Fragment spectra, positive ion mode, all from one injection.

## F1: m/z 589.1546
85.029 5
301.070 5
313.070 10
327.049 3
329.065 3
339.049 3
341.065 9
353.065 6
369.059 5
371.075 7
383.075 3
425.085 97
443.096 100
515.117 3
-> Ion C28H29O14+, likely [M+H]+ of C28H28O14; structure open. Class: Flavonoids. tR 325 s.
Peaks:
- 443.096: C22H19O10+
- 425.085: C22H17O9+
- 371.075: C19H15O8+
- 353.065: C19H13O7+
- 341.065: C18H13O7+
- 301.070: C16H13O6+
- 85.029: C4H5O2+

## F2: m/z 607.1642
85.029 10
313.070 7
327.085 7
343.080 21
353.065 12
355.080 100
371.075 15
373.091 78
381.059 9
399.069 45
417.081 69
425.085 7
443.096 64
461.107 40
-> Ion C28H31O15+, likely [M+H]+ of C28H30O15; structure open. Class: Flavonoids. tR 326 s.
Peaks:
- 461.107: C22H21O11+
- 443.096: C22H19O10+
- 425.085: C22H17O9+
- 417.081: C20H17O10+
- 381.059: C20H13O8+
- 373.091: C19H17O8+
- 371.075: C19H15O8+
- 355.080: C19H15O7+
- 353.065: C19H13O7+
- 343.080: C18H15O7+
- 327.085: C18H15O6+
- 85.029: C4H5O2+

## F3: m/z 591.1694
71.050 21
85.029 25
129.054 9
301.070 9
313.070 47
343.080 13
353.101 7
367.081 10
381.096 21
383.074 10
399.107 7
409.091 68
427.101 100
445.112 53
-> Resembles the [M+H]+ spectrum of a known compound (CC1OC(c2c(O)cc3oc(-c4ccc(O)cc4)cc(=O)c3c2O)C(OC2OC(C)C(O)C(O)C2O)C(O)C1=O, m/z 561.1603); the precursor differs by +CH2O. That gives C28H30O14 ([M+H]+). The formula is firmer than the structure. tR 326 s.
Peaks:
- 445.112: C22H21O10+
- 427.101: C22H19O9+
- 409.091: C22H17O8+
- 399.107: C21H19O8+
- 381.096: C21H17O7+
- 353.101: C20H17O6+
- 343.080: C18H15O7+
- 301.070: C16H13O6+
- 129.054: C6H9O3+
- 85.029: C4H5O2+
- 71.050: C4H7O+

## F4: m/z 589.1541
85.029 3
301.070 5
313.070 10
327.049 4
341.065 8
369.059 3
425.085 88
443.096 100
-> Ion C28H29O14+, likely [M+H]+ of C28H28O14; structure open. Class: Flavonoids. tR 326 s.
Peaks:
- 443.096: C22H19O10+
- 425.085: C22H17O9+
- 341.065: C18H13O7+
- 327.049: C17H11O7+
- 301.070: C16H13O6+

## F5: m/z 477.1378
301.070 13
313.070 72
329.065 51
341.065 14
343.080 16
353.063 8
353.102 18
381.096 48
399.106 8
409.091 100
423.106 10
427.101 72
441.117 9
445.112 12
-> Ion C23H25O11+, likely [M+H]+ of C23H24O11; structure open. Class: Flavonoids. tR 327 s.
Peaks:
- 445.112: C22H21O10+ (CH4O lost)
- 441.117: C23H21O9+ (2 H2O lost)
- 427.101: C22H19O9+ (CH6O2 lost)
- 423.106: C23H19O8+ (3 H2O lost)
- 409.091: C22H17O8+ (CH8O3 lost)
- 399.106: C21H19O8+ (C2H6O3 lost)
- 381.096: C21H17O7+ (C2H8O4 lost)
- 353.102: C20H17O6+
- 343.080: C18H15O7+
- 341.065: C18H13O7+
- 329.065: C17H13O7+
- 301.070: C16H13O6+

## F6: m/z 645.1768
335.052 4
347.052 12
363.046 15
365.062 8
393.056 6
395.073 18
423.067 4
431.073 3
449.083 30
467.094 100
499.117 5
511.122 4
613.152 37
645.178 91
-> Ion C29H34NaO15+, likely [M+Na]+ of C29H34O15; structure open. Class: Flavonoids. tR 327 s.
Peaks:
- 645.178: C29H34NaO15+ (precursor)
- 613.152: C28H30NaO14+ (CH4O lost)
- 467.094: C22H20NaO10+
- 449.083: C22H18NaO9+
- 395.073: C19H16NaO8+
- 365.062: C18H14NaO7+
- 363.046: C18H12NaO7+
- 347.052: C18H12NaO6+
- 335.052: C17H12NaO6+

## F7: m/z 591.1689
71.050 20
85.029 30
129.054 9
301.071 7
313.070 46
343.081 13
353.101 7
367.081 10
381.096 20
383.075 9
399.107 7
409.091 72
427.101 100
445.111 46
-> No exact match. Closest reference: a known compound, CC1OC(c2c(O)cc3oc(-c4ccc(O)cc4)cc(=O)c3c2O)C(OC2OC(C)C(O)C(O)C2O)C(O)C1=O ([M+H]+ 561.1603), shifted by +30.0106 (+CH2O). So [M+H]+ of C28H30O14. The link is tentative. tR 328 s.
Peaks:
- 445.111: C22H21O10+
- 427.101: C22H19O9+
- 409.091: C22H17O8+
- 399.107: C21H19O8+
- 383.075: C20H15O8+
- 381.096: C21H17O7+
- 353.101: C20H17O6+
- 343.081: C18H15O7+
- 301.071: C16H13O6+
- 129.054: C6H9O3+
- 85.029: C4H5O2+
- 71.050: C4H7O+

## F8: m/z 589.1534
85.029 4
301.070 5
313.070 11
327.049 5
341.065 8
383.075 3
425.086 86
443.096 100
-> Ion C28H29O14+, likely [M+H]+ of C28H28O14; structure open. Class: Flavonoids. tR 328 s.
Peaks:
- 443.096: C22H19O10+
- 425.086: C22H17O9+
- 341.065: C18H13O7+
- 327.049: C17H11O7+
- 301.070: C16H13O6+

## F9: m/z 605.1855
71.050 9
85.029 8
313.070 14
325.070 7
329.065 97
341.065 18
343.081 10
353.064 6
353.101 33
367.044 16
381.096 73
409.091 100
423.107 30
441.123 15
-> Ion C29H33O14+, likely [M+H]+ of C29H32O14; structure open. tR 328 s.
Peaks:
- 441.123: C16H25O14+
- 423.107: C23H19O8+
- 409.091: C22H17O8+
- 381.096: C21H17O7+
- 367.044: C19H11O8+
- 353.101: C20H17O6+
- 343.081: C18H15O7+
- 341.065: C18H13O7+
- 329.065: C17H13O7+
- 325.070: C18H13O6+
- 85.029: C4H5O2+
- 71.050: C4H7O+

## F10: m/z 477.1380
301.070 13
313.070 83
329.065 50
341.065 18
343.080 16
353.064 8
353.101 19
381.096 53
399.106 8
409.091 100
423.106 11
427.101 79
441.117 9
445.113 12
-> Ion C23H25O11+, likely [M+H]+ of C23H24O11; structure open. Class: Flavonoids. tR 328 s.
Peaks:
- 445.113: C22H21O10+ (CH4O lost)
- 441.117: C23H21O9+ (2 H2O lost)
- 427.101: C22H19O9+ (CH6O2 lost)
- 423.106: C23H19O8+ (3 H2O lost)
- 409.091: C22H17O8+ (CH8O3 lost)
- 399.106: C21H19O8+ (C2H6O3 lost)
- 381.096: C21H17O7+ (C2H8O4 lost)
- 353.101: C20H17O6+
- 343.080: C18H15O7+
- 341.065: C18H13O7+
- 329.065: C17H13O7+
- 301.070: C16H13O6+

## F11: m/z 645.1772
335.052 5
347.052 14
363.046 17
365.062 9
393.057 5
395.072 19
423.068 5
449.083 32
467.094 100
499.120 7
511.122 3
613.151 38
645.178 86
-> Ion C29H34NaO15+, likely [M+Na]+ of C29H34O15; structure open. Class: Flavonoids. tR 328 s.
Peaks:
- 645.178: C29H34NaO15+ (precursor)
- 613.151: C28H30NaO14+ (CH4O lost)
- 499.120: C23H24NaO11+
- 467.094: C22H20NaO10+
- 449.083: C22H18NaO9+
- 423.068: C20H16NaO9+
- 395.072: C19H16NaO8+
- 393.057: C19H14NaO8+
- 365.062: C18H14NaO7+
- 363.046: C18H12NaO7+
- 347.052: C18H12NaO6+
- 335.052: C17H12NaO6+

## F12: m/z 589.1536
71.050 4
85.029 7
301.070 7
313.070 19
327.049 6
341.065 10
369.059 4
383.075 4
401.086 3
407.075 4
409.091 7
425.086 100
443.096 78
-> Ion C28H29O14+, likely [M+H]+ of C28H28O14; structure open. Class: Flavonoids. tR 329 s.
Peaks:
- 443.096: C22H19O10+
- 425.086: C22H17O9+
- 409.091: C22H17O8+
- 383.075: C20H15O8+
- 341.065: C18H13O7+
- 327.049: C17H11O7+
- 301.070: C16H13O6+
- 85.029: C4H5O2+
- 71.050: C4H7O+

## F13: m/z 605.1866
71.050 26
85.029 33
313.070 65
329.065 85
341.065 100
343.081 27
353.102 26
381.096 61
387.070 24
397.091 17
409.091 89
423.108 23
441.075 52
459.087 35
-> Ion C29H33O14+, likely [M+H]+ of C29H32O14; structure open. tR 329 s.
Peaks:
- 423.108: C23H19O8+
- 409.091: C22H17O8+
- 397.091: C21H17O8+
- 387.070: C19H15O9+
- 381.096: C21H17O7+
- 353.102: C20H17O6+
- 343.081: C18H15O7+
- 341.065: C18H13O7+
- 329.065: C17H13O7+
- 85.029: C4H5O2+
- 71.050: C4H7O+

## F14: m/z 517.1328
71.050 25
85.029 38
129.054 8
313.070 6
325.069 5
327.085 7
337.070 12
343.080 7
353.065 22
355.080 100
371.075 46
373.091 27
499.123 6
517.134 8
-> Composition C25H25O12+; not identified further. tR 329 s.
Peaks:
- 517.134: C25H25O12+ (precursor)
- 499.123: C25H23O11+ (H2O lost)
- 373.091: C19H17O8+
- 371.075: C19H15O8+
- 355.080: C19H15O7+
- 353.065: C19H13O7+
- 343.080: C18H15O7+
- 337.070: C19H13O6+
- 327.085: C18H15O6+
- 325.069: C18H13O6+
- 129.054: C6H9O3+
- 85.029: C4H5O2+
- 71.050: C4H7O+

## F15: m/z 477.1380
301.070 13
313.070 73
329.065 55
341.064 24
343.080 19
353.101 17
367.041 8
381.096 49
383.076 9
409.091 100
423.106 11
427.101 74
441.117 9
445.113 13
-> Ion C23H25O11+, likely [M+H]+ of C23H24O11; structure open. Class: Flavonoids. tR 329 s.
Peaks:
- 445.113: C22H21O10+ (CH4O lost)
- 441.117: C23H21O9+ (2 H2O lost)
- 427.101: C22H19O9+ (CH6O2 lost)
- 423.106: C23H19O8+ (3 H2O lost)
- 409.091: C22H17O8+ (CH8O3 lost)
- 383.076: C20H15O8+ (C3H10O3 lost)
- 381.096: C21H17O7+ (C2H8O4 lost)
- 353.101: C20H17O6+
- 343.080: C18H15O7+
- 341.064: C18H13O7+
- 329.065: C17H13O7+
- 301.070: C16H13O6+

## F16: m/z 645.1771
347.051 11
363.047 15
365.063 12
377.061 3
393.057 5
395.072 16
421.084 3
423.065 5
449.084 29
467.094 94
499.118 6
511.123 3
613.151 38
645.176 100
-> Ion C29H34NaO15+, likely [M+Na]+ of C29H34O15; structure open. Class: Flavonoids. tR 330 s.
Peaks:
- 645.176: C29H34NaO15+ (precursor)
- 613.151: C28H30NaO14+ (CH4O lost)
- 467.094: C22H20NaO10+
- 449.084: C22H18NaO9+
- 395.072: C19H16NaO8+
- 393.057: C19H14NaO8+
- 365.063: C18H14NaO7+
- 363.047: C18H12NaO7+

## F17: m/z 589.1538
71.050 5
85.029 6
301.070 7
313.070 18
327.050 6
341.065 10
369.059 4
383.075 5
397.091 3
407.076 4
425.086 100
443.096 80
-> Ion C28H29O14+, likely [M+H]+ of C28H28O14; structure open. Class: Flavonoids. tR 330 s.
Peaks:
- 443.096: C22H19O10+
- 425.086: C22H17O9+
- 407.076: C22H15O8+
- 383.075: C20H15O8+
- 369.059: C19H13O8+
- 341.065: C18H13O7+
- 327.050: C17H11O7+
- 301.070: C16H13O6+
- 85.029: C4H5O2+
- 71.050: C4H7O+

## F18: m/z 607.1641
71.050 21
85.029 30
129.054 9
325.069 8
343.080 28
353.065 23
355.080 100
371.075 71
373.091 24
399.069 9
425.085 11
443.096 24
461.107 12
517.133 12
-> Ion C28H31O15+, likely [M+H]+ of C28H30O15; structure open. Class: Flavonoids. tR 330 s.
Peaks:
- 517.133: C25H25O12+ (C3H6O3 lost)
- 461.107: C22H21O11+
- 443.096: C22H19O10+
- 425.085: C22H17O9+
- 373.091: C19H17O8+
- 371.075: C19H15O8+
- 355.080: C19H15O7+
- 353.065: C19H13O7+
- 343.080: C18H15O7+
- 325.069: C18H13O6+
- 129.054: C6H9O3+
- 85.029: C4H5O2+
- 71.050: C4H7O+

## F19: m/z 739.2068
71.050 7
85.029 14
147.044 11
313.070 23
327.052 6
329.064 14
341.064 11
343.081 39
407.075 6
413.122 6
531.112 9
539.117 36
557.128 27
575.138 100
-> Ion C33H39O19+, likely [M+H]+ of C33H38O19; structure open. tR 330 s.
Peaks:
- 575.138: C27H27O14+
- 557.128: C27H25O13+
- 531.112: C25H23O13+
- 413.122: C22H21O8+
- 407.075: C22H15O8+
- 343.081: C18H15O7+
- 341.064: C18H13O7+
- 327.052: C17H11O7+
- 147.044: C9H7O2+
- 85.029: C4H5O2+
- 71.050: C4H7O+

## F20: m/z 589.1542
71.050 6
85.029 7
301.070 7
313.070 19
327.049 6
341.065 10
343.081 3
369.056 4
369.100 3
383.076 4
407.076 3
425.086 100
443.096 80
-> Ion C28H29O14+, likely [M+H]+ of C28H28O14; structure open. Class: Flavonoids. tR 331 s.
Peaks:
- 443.096: C22H19O10+
- 425.086: C22H17O9+
- 383.076: C20H15O8+
- 341.065: C18H13O7+
- 327.049: C17H11O7+
- 301.070: C16H13O6+
- 85.029: C4H5O2+
- 71.050: C4H7O+

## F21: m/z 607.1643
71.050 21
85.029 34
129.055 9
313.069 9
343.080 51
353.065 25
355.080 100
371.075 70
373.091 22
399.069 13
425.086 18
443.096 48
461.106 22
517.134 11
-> Ion C28H31O15+, likely [M+H]+ of C28H30O15; structure open. Class: Flavonoids. tR 331 s.
Peaks:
- 517.134: C25H25O12+ (C3H6O3 lost)
- 461.106: C22H21O11+
- 443.096: C22H19O10+
- 425.086: C22H17O9+
- 373.091: C19H17O8+
- 371.075: C19H15O8+
- 355.080: C19H15O7+
- 353.065: C19H13O7+
- 343.080: C18H15O7+
- 129.055: C6H9O3+
- 85.029: C4H5O2+
- 71.050: C4H7O+

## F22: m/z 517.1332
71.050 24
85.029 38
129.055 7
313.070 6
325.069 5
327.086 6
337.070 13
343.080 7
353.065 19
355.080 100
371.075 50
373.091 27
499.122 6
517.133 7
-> Composition C25H25O12+; not identified further. tR 331 s.
Peaks:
- 517.133: C25H25O12+ (precursor)
- 499.122: C25H23O11+ (H2O lost)
- 373.091: C19H17O8+
- 371.075: C19H15O8+
- 355.080: C19H15O7+
- 353.065: C19H13O7+
- 343.080: C18H15O7+
- 337.070: C19H13O6+
- 327.086: C18H15O6+
- 129.055: C6H9O3+
- 85.029: C4H5O2+
- 71.050: C4H7O+

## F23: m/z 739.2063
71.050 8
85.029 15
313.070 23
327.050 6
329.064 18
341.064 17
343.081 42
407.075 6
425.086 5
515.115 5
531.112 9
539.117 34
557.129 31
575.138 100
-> Ion C33H39O19+, likely [M+H]+ of C33H38O19; structure open. Class: Flavonoids. tR 331 s.
Peaks:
- 575.138: C27H27O14+
- 557.129: C27H25O13+
- 531.112: C25H23O13+
- 425.086: C22H17O9+
- 407.075: C22H15O8+
- 343.081: C18H15O7+
- 341.064: C18H13O7+
- 329.064: C17H13O7+
- 327.050: C17H11O7+
- 85.029: C4H5O2+
- 71.050: C4H7O+

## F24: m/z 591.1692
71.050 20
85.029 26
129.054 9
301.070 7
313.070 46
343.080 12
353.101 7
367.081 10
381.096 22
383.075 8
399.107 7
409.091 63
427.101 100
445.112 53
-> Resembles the [M+H]+ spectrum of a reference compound (CC1OC(c2c(O)cc3oc(-c4ccc(O)cc4)cc(=O)c3c2O)C(OC2OC(C)C(O)C(O)C2O)C(O)C1=O, m/z 561.1603); the precursor differs by +CH2O. That gives C28H30O14 ([M+H]+). Treat the relationship as a lead only. tR 332 s.
Peaks:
- 445.112: C22H21O10+
- 427.101: C22H19O9+
- 409.091: C22H17O8+
- 399.107: C21H19O8+
- 383.075: C20H15O8+
- 381.096: C21H17O7+
- 353.101: C20H17O6+
- 343.080: C18H15O7+
- 301.070: C16H13O6+
- 129.054: C6H9O3+
- 85.029: C4H5O2+
- 71.050: C4H7O+

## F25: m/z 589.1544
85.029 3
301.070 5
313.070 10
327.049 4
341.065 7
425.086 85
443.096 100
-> Ion C28H29O14+, likely [M+H]+ of C28H28O14; structure open. Class: Flavonoids. tR 332 s.
Peaks:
- 443.096: C22H19O10+
- 425.086: C22H17O9+
- 341.065: C18H13O7+
- 327.049: C17H11O7+
- 301.070: C16H13O6+

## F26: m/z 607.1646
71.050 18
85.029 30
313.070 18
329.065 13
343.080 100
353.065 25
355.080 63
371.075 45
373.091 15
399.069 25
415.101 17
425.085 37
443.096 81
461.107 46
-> Ion C28H31O15+, likely [M+H]+ of C28H30O15; structure open. Class: Flavonoids. tR 332 s.
Peaks:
- 461.107: C22H21O11+
- 443.096: C22H19O10+
- 425.085: C22H17O9+
- 415.101: C21H19O9+
- 373.091: C19H17O8+
- 371.075: C19H15O8+
- 355.080: C19H15O7+
- 353.065: C19H13O7+
- 343.080: C18H15O7+
- 329.065: C17H13O7+
- 85.029: C4H5O2+
- 71.050: C4H7O+

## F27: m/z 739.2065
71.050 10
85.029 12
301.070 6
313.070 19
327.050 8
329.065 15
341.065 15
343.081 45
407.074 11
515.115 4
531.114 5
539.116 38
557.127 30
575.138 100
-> Ion C33H39O19+, likely [M+H]+ of C33H38O19; structure open. Class: Flavonoids. tR 333 s.
Peaks:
- 575.138: C27H27O14+
- 557.127: C27H25O13+
- 531.114: C25H23O13+
- 343.081: C18H15O7+
- 341.065: C18H13O7+
- 329.065: C17H13O7+
- 327.050: C17H11O7+
- 301.070: C16H13O6+
- 85.029: C4H5O2+
- 71.050: C4H7O+

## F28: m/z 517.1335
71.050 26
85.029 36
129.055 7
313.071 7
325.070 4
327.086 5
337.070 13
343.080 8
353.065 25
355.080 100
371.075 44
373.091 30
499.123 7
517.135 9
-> Composition C25H25O12+; not identified further. tR 333 s.
Peaks:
- 517.135: C25H25O12+ (precursor)
- 499.123: C25H23O11+ (H2O lost)
- 373.091: C19H17O8+
- 371.075: C19H15O8+
- 355.080: C19H15O7+
- 353.065: C19H13O7+
- 343.080: C18H15O7+
- 337.070: C19H13O6+
- 327.086: C18H15O6+
- 129.055: C6H9O3+
- 85.029: C4H5O2+
- 71.050: C4H7O+

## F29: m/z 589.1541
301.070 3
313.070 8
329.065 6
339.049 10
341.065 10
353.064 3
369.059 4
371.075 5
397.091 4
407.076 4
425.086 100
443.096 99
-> Ion C28H29O14+, likely [M+H]+ of C28H28O14; structure open. tR 334 s.
Peaks:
- 443.096: C22H19O10+
- 425.086: C22H17O9+
- 397.091: C21H17O8+
- 371.075: C19H15O8+
- 341.065: C18H13O7+
- 339.049: C18H11O7+
- 329.065: C17H13O7+

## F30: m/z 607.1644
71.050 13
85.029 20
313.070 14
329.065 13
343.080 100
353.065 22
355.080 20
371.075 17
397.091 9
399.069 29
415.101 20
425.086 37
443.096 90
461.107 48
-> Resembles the [M+H]+ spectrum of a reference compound (CC1OC(c2c(O)cc3oc(-c4ccc(O)cc4)cc(=O)c3c2O)C(OC2OC(C)C(O)C(O)C2O)C(O)C1=O, m/z 561.1603); the precursor differs by +CH2O2. Formula C28H30O15, [M+H]+. The link is tentative. tR 334 s.
Peaks:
- 461.107: C22H21O11+
- 443.096: C22H19O10+
- 425.086: C22H17O9+
- 415.101: C21H19O9+
- 397.091: C21H17O8+
- 371.075: C19H15O8+
- 355.080: C19H15O7+
- 353.065: C19H13O7+
- 343.080: C18H15O7+
- 329.065: C17H13O7+
- 85.029: C4H5O2+
- 71.050: C4H7O+

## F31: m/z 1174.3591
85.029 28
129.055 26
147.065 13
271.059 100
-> Unassigned. tR 334 s.

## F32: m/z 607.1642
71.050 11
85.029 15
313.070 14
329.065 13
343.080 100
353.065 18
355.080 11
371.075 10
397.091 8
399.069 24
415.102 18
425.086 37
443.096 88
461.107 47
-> Ion C28H31O15+, likely [M+H]+ of C28H30O15; structure open. Class: Flavonoids. tR 335 s.
Peaks:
- 461.107: C22H21O11+
- 443.096: C22H19O10+
- 425.086: C22H17O9+
- 415.102: C21H19O9+
- 399.069: C20H15O9+
- 397.091: C21H17O8+
- 371.075: C19H15O8+
- 355.080: C19H15O7+
- 353.065: C19H13O7+
- 343.080: C18H15O7+
- 329.065: C17H13O7+
- 85.029: C4H5O2+
- 71.050: C4H7O+

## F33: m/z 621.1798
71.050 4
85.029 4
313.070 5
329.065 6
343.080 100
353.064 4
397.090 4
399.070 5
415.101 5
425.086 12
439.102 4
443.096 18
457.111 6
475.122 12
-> Ion C29H33O15+, likely [M+H]+ of C29H32O15; structure open. Class: Flavonoids. tR 335 s.
Peaks:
- 475.122: C23H23O11+
- 457.111: C23H21O10+
- 443.096: C22H19O10+
- 439.102: C23H19O9+
- 425.086: C22H17O9+
- 415.101: C21H19O9+
- 399.070: C20H15O9+
- 343.080: C18H15O7+
- 329.065: C17H13O7+
- 85.029: C4H5O2+
- 71.050: C4H7O+

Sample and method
Organism or sample type: Senna alexandrina
MS platform: Orbitrap Fusion
Sample: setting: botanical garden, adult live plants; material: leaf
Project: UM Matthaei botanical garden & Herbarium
